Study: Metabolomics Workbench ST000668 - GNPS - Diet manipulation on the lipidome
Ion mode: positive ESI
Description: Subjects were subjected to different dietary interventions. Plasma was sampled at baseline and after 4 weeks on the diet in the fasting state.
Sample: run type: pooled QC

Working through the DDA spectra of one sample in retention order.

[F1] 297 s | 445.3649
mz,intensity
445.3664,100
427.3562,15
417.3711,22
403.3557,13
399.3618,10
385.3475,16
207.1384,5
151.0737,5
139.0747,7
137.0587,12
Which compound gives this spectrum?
Ion formula C29H49O3+; adduct and structure open. Likely class: Prenol lipids. Confidence 0.97.
Assigned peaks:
445.3664 C29H49O3+ (precursor)
427.3562 C29H47O2+ (H2O lost)
417.3711 C28H49O2+ (CO lost)
403.3557 C27H47O2+ (C2H2O lost)
399.3618 C28H47O+ (CH2O2 lost)
385.3475 C27H45O+ (C2H4O2 lost)
207.1384 C13H19O2+
139.0747 C8H11O2+
137.0587 C8H9O2+
Structure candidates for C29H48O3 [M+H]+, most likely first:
CC(=O)Oc1cc(C)c2c(c1)CCC(C)(CCCC(C)CCCC(C)CCCC(C)C)O2 17%
CC(=CCC1=C(C)C(=O)C2(C)OC2(C)C1=O)CCCC(C)CCCC(C)CCCC(C)C 5%
Cc1c(C)c2c(c(C)c1O)CC(=O)C(C)(CCCC(C)CCCC(C)CCCC(C)C)O2 3%
not listed 75%

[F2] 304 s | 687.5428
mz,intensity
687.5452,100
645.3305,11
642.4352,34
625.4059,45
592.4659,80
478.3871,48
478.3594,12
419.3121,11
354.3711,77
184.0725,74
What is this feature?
sphingomyelin; SM 33:2;O2; C38H75N2O6P; [M+H]+.
Assigned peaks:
687.5452 C38H76N2O6P+ (precursor)
592.4659 C32H67NO6P+ (C6H9N lost)
354.3711 C23H48NO+
184.0725 C5H15NO4P+

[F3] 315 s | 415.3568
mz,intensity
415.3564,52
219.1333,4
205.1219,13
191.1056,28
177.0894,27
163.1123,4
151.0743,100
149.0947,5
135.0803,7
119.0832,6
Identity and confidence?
Ion formula C28H47O2+; adduct and structure open. Confidence 0.99.
Assigned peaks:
415.3564 C28H47O2+ (precursor)
205.1219 C13H17O2+
191.1056 C12H15O2+
177.0894 C11H13O2+
163.1123 C11H15O+
151.0743 C9H11O2+
149.0947 C10H13O+
135.0803 C9H11O+
Structure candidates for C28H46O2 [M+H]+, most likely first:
CC(C)=CCCC(C)CCCC(C)CCCC1(C)CCc2cc(O)c(C)c(C)c2O1 8%
CC(C)=CCCC(C)CCCC(C)CCCC1(C)CCc2c(C)c(O)cc(C)c2O1 7%
not listed 85%

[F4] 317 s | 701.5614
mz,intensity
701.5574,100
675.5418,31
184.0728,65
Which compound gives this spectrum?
SM 34:2;O2, C39H77N2O6P, [M+H]+; sphingomyelin by its class-specific fragments.
Assigned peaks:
701.5574 C39H78N2O6P+ (precursor)
675.5418 C37H76N2O6P+ (C2H2 lost)
184.0728 C5H15NO4P+

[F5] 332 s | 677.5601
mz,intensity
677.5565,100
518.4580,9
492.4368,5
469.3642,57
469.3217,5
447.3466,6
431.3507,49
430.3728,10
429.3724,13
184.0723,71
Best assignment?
sphingomyelin; SM 32:0;O2; C37H77N2O6P; [M+H]+. Sum composition; the individual chains are not resolved.
Assigned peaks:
677.5565 C37H78N2O6P+ (precursor)
469.3642 C24H54O6P+
184.0723 C5H15NO4P+

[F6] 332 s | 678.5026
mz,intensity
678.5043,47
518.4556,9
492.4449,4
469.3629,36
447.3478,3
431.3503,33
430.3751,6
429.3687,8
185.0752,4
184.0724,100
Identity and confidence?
phosphatidylcholine; PC 28:0; C36H72NO8P; [M+H]+.
Assigned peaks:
678.5043 C36H73NO8P+ (precursor)
518.4556 C33H60NO3+
469.3629 C24H54O6P+
184.0724 C5H15NO4P+

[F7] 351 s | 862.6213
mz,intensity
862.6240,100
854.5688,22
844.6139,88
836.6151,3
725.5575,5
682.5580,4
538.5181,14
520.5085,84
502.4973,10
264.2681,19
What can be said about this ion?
Ion formula C46H88NO13+; adduct and structure open. Likely class: Sphingolipids. Confidence 1.00.
Assigned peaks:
862.6240 C46H88NO13+ (precursor)
844.6139 C46H86NO12+ (H2O lost)
682.5580 C40H76NO7+
538.5181 C34H68NO3+
520.5085 C34H66NO2+
502.4973 C34H64NO+
264.2681 C18H34N+

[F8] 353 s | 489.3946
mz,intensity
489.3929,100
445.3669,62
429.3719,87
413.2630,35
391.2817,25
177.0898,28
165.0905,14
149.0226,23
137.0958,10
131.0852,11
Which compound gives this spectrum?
Ion formula C31H53O4+; adduct and structure open. Confidence 0.91.
Assigned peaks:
489.3929 C31H53O4+ (precursor)
445.3669 C29H49O3+ (C2H4O lost)
429.3719 C29H49O2+ (C2H4O2 lost)
391.2817 C24H39O4+ (C7H14 lost)
177.0898 C11H13O2+
165.0905 C10H13O2+
149.0226 C8H5O3+
137.0958 C9H13O+
131.0852 C10H11+

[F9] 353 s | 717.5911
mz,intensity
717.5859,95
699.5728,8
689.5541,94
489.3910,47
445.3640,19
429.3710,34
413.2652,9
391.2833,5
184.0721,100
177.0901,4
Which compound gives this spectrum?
Fragments are those of a sphingomyelin. Mass fits SM 35:1;O2, C40H81N2O6P, as [M+H]+.
Assigned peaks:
717.5859 C40H82N2O6P+ (precursor)
689.5541 C38H78N2O6P+ (C2H4 lost)
184.0721 C5H15NO4P+

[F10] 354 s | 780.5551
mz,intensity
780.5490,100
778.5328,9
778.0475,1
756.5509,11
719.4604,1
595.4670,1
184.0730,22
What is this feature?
[M+H]+ of PC 36:5, C44H78NO8P (rule-based lipid annotation).
Assigned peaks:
780.5490 C44H79NO8P+ (precursor)
184.0730 C5H15NO4P+

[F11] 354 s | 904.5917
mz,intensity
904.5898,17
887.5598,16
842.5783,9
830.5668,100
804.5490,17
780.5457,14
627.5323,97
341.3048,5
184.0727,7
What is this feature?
Level 3: PI 38:4 | C47H83O13P | [M+NH4]+.
Assigned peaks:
904.5898 C47H87NO13P+ (precursor)
887.5598 C47H84O13P+ (NH3 lost)
830.5668 C45H83O11P+•
627.5323 C41H71O4+
341.3048 C21H41O3+

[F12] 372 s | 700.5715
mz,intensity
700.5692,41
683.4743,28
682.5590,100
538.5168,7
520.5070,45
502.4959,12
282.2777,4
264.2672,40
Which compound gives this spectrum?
Fragments are those of a hexosylceramide. Mass fits HexCer 18:1;O2/16:0, C40H77NO8, as [M+H]+.
Assigned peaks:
700.5692 C40H78NO8+ (precursor)
682.5590 C40H76NO7+ (H2O lost)
538.5168 C34H68NO3+
520.5070 C34H66NO2+
502.4959 C34H64NO+
264.2672 C18H34N+

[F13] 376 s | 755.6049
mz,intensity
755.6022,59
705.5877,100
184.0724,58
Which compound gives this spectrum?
Lipid: SM 38:3;O2 (C43H83N2O6P, [M+H]+).
Assigned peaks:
755.6022 C43H84N2O6P+ (precursor)
705.5877 C39H82N2O6P+ (C4H2 lost)
184.0724 C5H15NO4P+

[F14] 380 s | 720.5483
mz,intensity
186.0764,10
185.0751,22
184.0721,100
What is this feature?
phosphatidylcholine; PC 31:0; C39H78NO8P; [M+H]+. Only the total of carbons and double bonds is known.
Assigned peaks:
184.0721 C5H15NO4P+

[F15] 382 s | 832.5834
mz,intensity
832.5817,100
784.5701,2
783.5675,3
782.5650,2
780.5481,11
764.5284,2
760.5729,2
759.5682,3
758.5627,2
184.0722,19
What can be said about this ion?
Level 3: PC 40:7 | C48H82NO8P | [M+H]+. Sum composition; the individual chains are not resolved.
Assigned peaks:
832.5817 C48H83NO8P+ (precursor)
782.5650 C44H81NO8P+ (C4H2 lost)
780.5481 C44H79NO8P+ (C4H4 lost)
764.5284 C44H77O8P+•
759.5682 C46H80O6P+ (C2H3NO2 lost)
184.0722 C5H15NO4P+

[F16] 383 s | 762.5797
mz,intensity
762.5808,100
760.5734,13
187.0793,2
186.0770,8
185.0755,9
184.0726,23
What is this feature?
Ion formula C43H82NNaO6P+; adduct and structure open. Another ion of the same compound would help confirm this. Confidence 0.93.

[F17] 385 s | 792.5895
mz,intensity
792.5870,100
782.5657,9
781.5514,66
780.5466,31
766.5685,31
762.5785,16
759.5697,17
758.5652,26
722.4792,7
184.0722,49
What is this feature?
ether phosphatidylcholine; PC O-38:6; C46H82NO7P; [M+H]+.
Assigned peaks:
792.5870 C46H83NO7P+ (precursor)
766.5685 C44H81NO7P+ (C2H2 lost)
762.5785 C45H81NO6P+ (CH2O lost)
184.0722 C5H15NO4P+

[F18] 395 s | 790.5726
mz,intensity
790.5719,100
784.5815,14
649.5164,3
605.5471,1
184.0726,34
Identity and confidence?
Lipid: PC O-38:7 (C46H80NO7P, [M+H]+).
Assigned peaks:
790.5719 C46H81NO7P+ (precursor)
184.0726 C5H15NO4P+

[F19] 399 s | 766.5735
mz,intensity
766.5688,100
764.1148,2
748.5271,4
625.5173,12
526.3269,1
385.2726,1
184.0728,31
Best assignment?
Lipid: PC O-36:5 (C44H80NO7P, [M+H]+).
Assigned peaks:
766.5688 C44H81NO7P+ (precursor)
526.3269 C28H49NO6P+
184.0728 C5H15NO4P+

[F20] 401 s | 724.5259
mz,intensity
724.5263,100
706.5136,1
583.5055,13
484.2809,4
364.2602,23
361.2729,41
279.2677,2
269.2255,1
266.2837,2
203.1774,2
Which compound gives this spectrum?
Ion formula C41H75NO7P+; adduct and structure open. Likely class: Glycerophospholipids. Confidence 1.00.
Assigned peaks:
724.5263 C41H75NO7P+ (precursor)
583.5055 C39H67O3+
484.2809 C25H43NO6P+
361.2729 C23H37O3+
279.2677 C19H35O+
266.2837 C18H36N+
